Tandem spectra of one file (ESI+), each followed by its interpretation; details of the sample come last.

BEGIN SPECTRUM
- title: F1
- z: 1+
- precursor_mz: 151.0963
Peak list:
mass=45.0334 | relInt=100 | label=C2H5O+
mass=55.0546 | relInt=22 | label=C4H7+
mass=65.0375 | relInt=9 | label=C5H5+
mass=71.0736 | relInt=6
mass=93.0689 | relInt=14
mass=108.0803 | relInt=10
END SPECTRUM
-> Ion C6H15O4+, likely [M+H]+ of C6H14O4; structure open. Elutes at 22.9 min.
Possible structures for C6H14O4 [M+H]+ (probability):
0.31 Triethylene glycol, OCCOCCOCCO
0.69 other

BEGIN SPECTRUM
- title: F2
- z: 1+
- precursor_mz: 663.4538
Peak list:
mass=83.0478 | relInt=6
mass=104.0638 | relInt=6
mass=128.1117 | relInt=8
mass=139.1478 | relInt=7 | label=C10H19+
mass=158.9705 | relInt=6
mass=163.1451 | relInt=7
mass=307.1069 | relInt=6
mass=335.2521 | relInt=9
mass=362.8283 | relInt=7
mass=377.9694 | relInt=8
mass=383.1420 | relInt=29
mass=384.1420 | relInt=17
mass=401.0175 | relInt=6
mass=407.9062 | relInt=6
mass=432.2945 | relInt=7
mass=439.2024 | relInt=74 | label=C26H32O4P+
mass=440.2034 | relInt=25
mass=441.2027 | relInt=11
mass=495.2641 | relInt=100 | label=C30H40O4P+
mass=496.2676 | relInt=17
mass=497.2762 | relInt=13
mass=524.8303 | relInt=7
mass=551.3318 | relInt=29
mass=552.3418 | relInt=10
mass=607.3943 | relInt=18
mass=608.3713 | relInt=6
mass=608.3990 | relInt=10 | label=C38H57O4P+•
mass=663.4542 | relInt=93 | label=precursor
END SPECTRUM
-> Composition C42H64O4P+; not identified further. Elutes at 18.6 min.
Possible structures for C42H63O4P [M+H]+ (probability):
0.22 Tris(2,4-di-tert-butylphenyl)phosphate, CC(C)(C)c1ccc(OP(=O)(Oc2ccc(C(C)(C)C)cc2C(C)(C)C)Oc2ccc(C(C)(C)C)cc2C(C)(C)C)c(C(C)(C)C)c1
0.78 other

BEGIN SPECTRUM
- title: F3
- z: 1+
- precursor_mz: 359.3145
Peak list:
mass=57.0349 | relInt=15
mass=57.0699 | relInt=100 | label=C4H9+
mass=67.0540 | relInt=11 | label=C5H7+
mass=69.0691 | relInt=18 | label=C5H9+
mass=71.0356 | relInt=6
mass=71.0856 | relInt=48 | label=C5H11+
mass=71.1009 | relInt=6
mass=75.0454 | relInt=8
mass=81.0699 | relInt=14 | label=C6H9+
mass=83.0847 | relInt=24 | label=C6H11+
mass=85.1015 | relInt=33 | label=C6H13+
mass=95.0854 | relInt=61 | label=C7H11+
mass=97.1013 | relInt=31 | label=C7H13+
mass=99.1166 | relInt=14 | label=C7H15+
mass=109.0998 | relInt=23
mass=111.1146 | relInt=7
mass=113.1327 | relInt=5 | label=C8H17+
mass=123.1167 | relInt=10 | label=C9H15+
mass=137.1325 | relInt=9 | label=C10H17+
mass=151.1515 | relInt=6
mass=179.1786 | relInt=6 | label=C13H23+
mass=250.2569 | relInt=6
mass=267.2691 | relInt=25
mass=268.2776 | relInt=7
mass=286.2816 | relInt=7
mass=341.3049 | relInt=55 | label=C21H41O3+
mass=342.3108 | relInt=7
mass=343.3103 | relInt=6
END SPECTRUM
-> Ion C21H43O4+, likely [M+H]+ of C21H42O4; structure open. Class: Glycerolipids. Elutes at 13.6 min.

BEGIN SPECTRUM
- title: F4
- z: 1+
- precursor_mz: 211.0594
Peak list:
mass=57.0322 | relInt=10
mass=60.0525 | relInt=8
mass=69.0704 | relInt=12
mass=72.0454 | relInt=12
mass=78.0423 | relInt=8
mass=78.9829 | relInt=8
mass=81.0346 | relInt=14
mass=91.0521 | relInt=22
mass=96.0911 | relInt=8
mass=99.0446 | relInt=9 | label=C5H7O2+
mass=105.0451 | relInt=8
mass=107.0109 | relInt=27
mass=109.0984 | relInt=13
mass=123.0800 | relInt=12 | label=C8H11O+
mass=136.1192 | relInt=11
mass=139.0377 | relInt=7
mass=149.0600 | relInt=16 | label=C9H9O2+
mass=149.1324 | relInt=8
mass=151.1120 | relInt=10
mass=153.0534 | relInt=8
mass=154.9990 | relInt=7
mass=165.0587 | relInt=8
mass=165.0736 | relInt=8
mass=174.0759 | relInt=16
mass=175.0388 | relInt=30 | label=C10H7O3+
mass=176.1051 | relInt=9
mass=193.0495 | relInt=100 | label=C10H9O4+
mass=194.0552 | relInt=12
END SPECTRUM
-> Composition C10H11O5+; not identified further. Elutes at 2.6 min.

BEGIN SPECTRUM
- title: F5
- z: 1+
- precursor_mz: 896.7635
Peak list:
mass=81.0725 | relInt=10
mass=83.0825 | relInt=9
mass=107.0837 | relInt=14
mass=109.1023 | relInt=27
mass=121.1002 | relInt=19 | label=C9H13+
mass=123.1165 | relInt=34 | label=C9H15+
mass=134.1012 | relInt=11
mass=135.1153 | relInt=23
mass=137.1320 | relInt=25 | label=C10H17+
mass=151.1478 | relInt=15 | label=C11H19+
mass=160.0807 | relInt=10
mass=213.0920 | relInt=10
mass=216.7700 | relInt=16
mass=243.2171 | relInt=9
mass=261.2277 | relInt=12
mass=263.2378 | relInt=39
mass=264.2465 | relInt=10
mass=336.2654 | relInt=16 | label=C21H36O3+•
mass=364.3230 | relInt=9
mass=377.2735 | relInt=13
mass=385.4462 | relInt=11
mass=389.2646 | relInt=9
mass=597.4907 | relInt=24
mass=598.4883 | relInt=11
mass=599.5047 | relInt=100 | label=C39H67O4+
mass=600.4971 | relInt=19 | label=C38H66NO4+
mass=601.5168 | relInt=19 | label=C39H69O4+
mass=602.5236 | relInt=21
END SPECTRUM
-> triacylglycerol; TG 54:6; C57H98O6; [M+NH4]+. Elutes at 20.9 min.

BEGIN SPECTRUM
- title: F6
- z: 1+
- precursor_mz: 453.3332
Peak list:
mass=187.0365 | relInt=100 | label=C9H8NaO3+
mass=188.0395 | relInt=13
mass=205.0504 | relInt=4
mass=453.3336 | relInt=46 | label=precursor
END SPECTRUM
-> Composition C28H46NaO3+; not identified further. This ion alone may not settle the call. Elutes at 15.4 min.

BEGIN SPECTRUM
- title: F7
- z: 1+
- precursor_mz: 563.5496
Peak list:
mass=69.0699 | relInt=7 | label=C5H9+
mass=71.0856 | relInt=5 | label=C5H11+
mass=79.0531 | relInt=4
mass=81.0699 | relInt=11 | label=C6H9+
mass=83.0858 | relInt=12 | label=C6H11+
mass=85.1006 | relInt=4
mass=86.0579 | relInt=4
mass=95.0851 | relInt=5 | label=C7H11+
mass=97.1012 | relInt=6 | label=C7H13+
mass=98.1039 | relInt=5
mass=107.0855 | relInt=4 | label=C8H11+
mass=109.1018 | relInt=7 | label=C8H13+
mass=111.1173 | relInt=12 | label=C8H15+
mass=114.0949 | relInt=6
mass=121.1010 | relInt=9 | label=C9H13+
mass=125.0941 | relInt=4
mass=128.1059 | relInt=12 | label=C7H14NO+
mass=135.1151 | relInt=9
mass=136.1217 | relInt=4
mass=142.1212 | relInt=4
mass=149.1332 | relInt=6 | label=C11H17+
mass=163.1499 | relInt=6
mass=177.1629 | relInt=7 | label=C13H21+
mass=240.2344 | relInt=4
mass=247.2403 | relInt=6
mass=265.2500 | relInt=10
mass=282.2787 | relInt=100 | label=C18H36NO+
mass=283.2830 | relInt=18
END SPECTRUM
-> Composition C36H71N2O2+; not identified further. Class: Fatty Acyls. Elutes at 12.6 min.

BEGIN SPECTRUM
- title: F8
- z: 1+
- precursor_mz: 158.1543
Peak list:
mass=46.0281 | relInt=66 | label=CH4NO+
mass=56.9679 | relInt=10
mass=57.0700 | relInt=100 | label=C4H9+
mass=58.0748 | relInt=9
mass=74.0598 | relInt=11 | label=C3H8NO+
mass=86.9038 | relInt=19
mass=92.9479 | relInt=5
mass=102.0918 | relInt=34 | label=C5H12NO+
END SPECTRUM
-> Ion C9H20NO+, likely [M+H]+ of C9H19NO; structure open. Elutes at 4.0 min.

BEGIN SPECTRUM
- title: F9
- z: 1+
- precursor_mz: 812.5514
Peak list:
mass=57.0332 | relInt=4 | label=C3H5O+
mass=57.0706 | relInt=5 | label=C4H9+
mass=95.0838 | relInt=4
mass=97.0998 | relInt=5
mass=110.1119 | relInt=4
mass=111.1150 | relInt=3
mass=123.1157 | relInt=5 | label=C9H15+
mass=125.1253 | relInt=3
mass=133.0891 | relInt=3
mass=179.0682 | relInt=3
mass=187.0362 | relInt=5
mass=205.8456 | relInt=3
mass=221.2233 | relInt=4
mass=222.2357 | relInt=4
mass=239.2390 | relInt=29
mass=257.2580 | relInt=4
mass=276.2609 | relInt=3
mass=313.2733 | relInt=100 | label=C19H37O3+
mass=314.2726 | relInt=16
mass=333.2898 | relInt=3
mass=444.2634 | relInt=4
mass=539.2941 | relInt=10
mass=551.5032 | relInt=17 | label=C35H67O4+
mass=552.5090 | relInt=14
mass=611.2698 | relInt=3
mass=812.5481 | relInt=5 | label=precursor
END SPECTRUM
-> Fragments are those of a sulfoquinovosyldiacylglycerol. Mass fits SQDG 16:0_16:0, C41H78O12S, as [M+NH4]+. Elutes at 15.5 min.

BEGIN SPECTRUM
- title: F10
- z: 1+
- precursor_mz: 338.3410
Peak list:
mass=55.0542 | relInt=87 | label=C4H7+
mass=57.0698 | relInt=100 | label=C4H9+
mass=69.0708 | relInt=73
mass=81.0698 | relInt=36 | label=C6H9+
mass=83.0858 | relInt=52 | label=C6H11+
mass=85.1013 | relInt=24 | label=C6H13+
mass=95.0845 | relInt=35 | label=C7H11+
mass=96.0882 | relInt=17
mass=97.0649 | relInt=21 | label=C6H9O+
mass=97.1014 | relInt=50 | label=C7H13+
mass=100.0753 | relInt=71 | label=C5H10NO+
mass=101.0950 | relInt=22 | label=C6H13O+
mass=111.0788 | relInt=23
mass=111.1160 | relInt=26 | label=C8H15+
mass=114.0898 | relInt=24
mass=121.0996 | relInt=25
mass=123.1179 | relInt=36
mass=125.1328 | relInt=22 | label=C9H17+
mass=135.1170 | relInt=19 | label=C10H15+
mass=139.1471 | relInt=16 | label=C10H19+
mass=142.1217 | relInt=23 | label=C8H16NO+
mass=156.1398 | relInt=33
mass=163.1472 | relInt=23 | label=C12H19+
mass=184.1675 | relInt=26
mass=212.2011 | relInt=18 | label=C13H26NO+
mass=303.3044 | relInt=22 | label=C22H39+
mass=321.3135 | relInt=24 | label=C22H41O+
mass=338.3418 | relInt=64 | label=precursor
END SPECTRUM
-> Ion C22H44NO+, likely [M+H]+ of C22H43NO; structure open. Elutes at 14.5 min.

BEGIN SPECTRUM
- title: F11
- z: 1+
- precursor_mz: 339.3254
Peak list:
mass=55.0532 | relInt=23 | label=C4H7+
mass=57.0700 | relInt=100 | label=C4H9+
mass=59.0594 | relInt=7
mass=69.0693 | relInt=13 | label=C5H9+
mass=71.0856 | relInt=32 | label=C5H11+
mass=72.0903 | relInt=12
mass=79.0526 | relInt=7
mass=81.0688 | relInt=21
mass=83.0471 | relInt=7
mass=83.0861 | relInt=8 | label=C6H11+
mass=85.1017 | relInt=22 | label=C6H13+
mass=97.0644 | relInt=14 | label=C6H9O+
mass=97.1010 | relInt=22 | label=C7H13+
mass=100.0757 | relInt=8
mass=107.0854 | relInt=7 | label=C8H11+
mass=111.0796 | relInt=14 | label=C7H11O+
mass=114.0906 | relInt=7
mass=115.0765 | relInt=16
mass=125.0954 | relInt=23 | label=C8H13O+
mass=129.1317 | relInt=8
mass=135.1178 | relInt=9
mass=139.1109 | relInt=15 | label=C9H15O+
mass=140.0857 | relInt=8
mass=144.1105 | relInt=9
mass=151.1476 | relInt=7 | label=C11H19+
mass=157.1215 | relInt=9 | label=C9H17O2+
mass=209.1908 | relInt=13
mass=247.2430 | relInt=22
END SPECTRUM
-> Composition C22H43O2+; not identified further. Elutes at 16.5 min.

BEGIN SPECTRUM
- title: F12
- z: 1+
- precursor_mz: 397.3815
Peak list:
mass=45.0322 | relInt=13
mass=57.0699 | relInt=37 | label=C4H9+
mass=79.0554 | relInt=18
mass=81.0704 | relInt=25 | label=C6H9+
mass=91.0531 | relInt=21 | label=C7H7+
mass=93.0693 | relInt=21 | label=C7H9+
mass=95.0847 | relInt=34 | label=C7H11+
mass=97.1014 | relInt=18 | label=C7H13+
mass=105.0689 | relInt=15 | label=C8H9+
mass=107.0854 | relInt=16 | label=C8H11+
mass=107.9663 | relInt=17
mass=109.1013 | relInt=45 | label=C8H13+
mass=119.0855 | relInt=43 | label=C9H11+
mass=121.0983 | relInt=16
mass=131.0875 | relInt=19
mass=133.0990 | relInt=17
mass=135.1181 | relInt=29
mass=147.1173 | relInt=59 | label=C11H15+
mass=148.1205 | relInt=24
mass=149.1319 | relInt=25 | label=C11H17+
mass=159.1164 | relInt=13 | label=C12H15+
mass=161.1322 | relInt=43 | label=C12H17+
mass=175.1484 | relInt=21 | label=C13H19+
mass=179.1781 | relInt=20
mass=215.1746 | relInt=17
mass=243.2104 | relInt=27 | label=C18H27+
mass=395.3765 | relInt=18
mass=397.3839 | relInt=100
END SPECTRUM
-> Composition C29H49+; not identified further. Class: Steroids and steroid derivatives. Elutes at 21.8 min.

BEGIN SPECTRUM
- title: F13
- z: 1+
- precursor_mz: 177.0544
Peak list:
mass=53.0409 | relInt=5
mass=53.0549 | relInt=3
mass=55.0192 | relInt=8
mass=67.0186 | relInt=4 | label=C4H3O+
mass=81.0346 | relInt=8
mass=103.0536 | relInt=9 | label=C8H7+
mass=105.0689 | relInt=4 | label=C8H9+
mass=107.0131 | relInt=3
mass=109.0282 | relInt=7 | label=C6H5O2+
mass=121.0627 | relInt=4
mass=131.0491 | relInt=18 | label=C9H7O+
mass=135.0436 | relInt=5 | label=C8H7O2+
mass=136.0472 | relInt=4
mass=137.0224 | relInt=100 | label=C7H5O3+
mass=138.0271 | relInt=8
mass=139.0282 | relInt=4
mass=149.0589 | relInt=10 | label=C9H9O2+
mass=177.0542 | relInt=56 | label=precursor
END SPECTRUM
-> Composition C10H9O3+; not identified further. Elutes at 3.1 min.

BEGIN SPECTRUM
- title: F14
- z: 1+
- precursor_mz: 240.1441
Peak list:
mass=45.0337 | relInt=31 | label=C2H5O+
mass=55.0171 | relInt=8 | label=C3H3O+
mass=57.0336 | relInt=7 | label=C3H5O+
mass=59.0495 | relInt=5 | label=C3H7O+
mass=61.0290 | relInt=20 | label=C2H5O2+
mass=62.0323 | relInt=4
mass=69.0336 | relInt=8 | label=C4H5O+
mass=71.0491 | relInt=5 | label=C4H7O+
mass=73.0281 | relInt=17 | label=C3H5O2+
mass=85.0280 | relInt=100 | label=C4H5O2+
mass=86.0313 | relInt=11
mass=87.0422 | relInt=7
mass=89.0598 | relInt=13 | label=C4H9O2+
mass=91.0383 | relInt=14 | label=C3H7O3+
mass=97.0281 | relInt=12 | label=C5H5O2+
mass=109.0283 | relInt=11 | label=C6H5O2+
mass=127.0387 | relInt=30 | label=C6H7O3+
mass=133.0868 | relInt=8
mass=145.0486 | relInt=55 | label=C6H9O4+
mass=146.0541 | relInt=4
mass=193.1200 | relInt=3
END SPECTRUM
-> Ion C9H22NO6+, likely [M+NH4]+ of C9H18O6; structure open. Class: Organooxygen compounds. Elutes at 2.5 min.
Possible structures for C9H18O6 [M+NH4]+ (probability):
0.33 2-(hydroxymethyl)-6-propan-2-yloxyoxane-3,4,5-triol, CC(C)OC1OC(CO)C(O)C(O)C1O
0.22 2-(hydroxymethyl)-6-propoxyoxane-3,4,5-triol, CCCOC1OC(CO)C(O)C(O)C1O
0.45 other

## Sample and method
Sample origin: Nepenthes x ventrata
MS platform: Bruker Daltonics maXis series
Study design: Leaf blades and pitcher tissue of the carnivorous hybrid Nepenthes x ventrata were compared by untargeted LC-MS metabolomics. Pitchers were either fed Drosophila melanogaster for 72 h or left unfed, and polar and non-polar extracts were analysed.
Method: diluted 1:10 injection, positive mode
Extract: non-polar (MTBE)
Time: 72 h
Treatment: fed Drosophila melanogaster
Material: leaf blade
Project: MetaboLights MTBLS1783 - GNPS Metabolomics Analysis Reveals Tissue-Specific Metabolite Compositions in Leaf Blade and Traps of Carnivorous Nepenthes Plants.
Tags: GNPS Metabolomics MetaboLights
MassIVE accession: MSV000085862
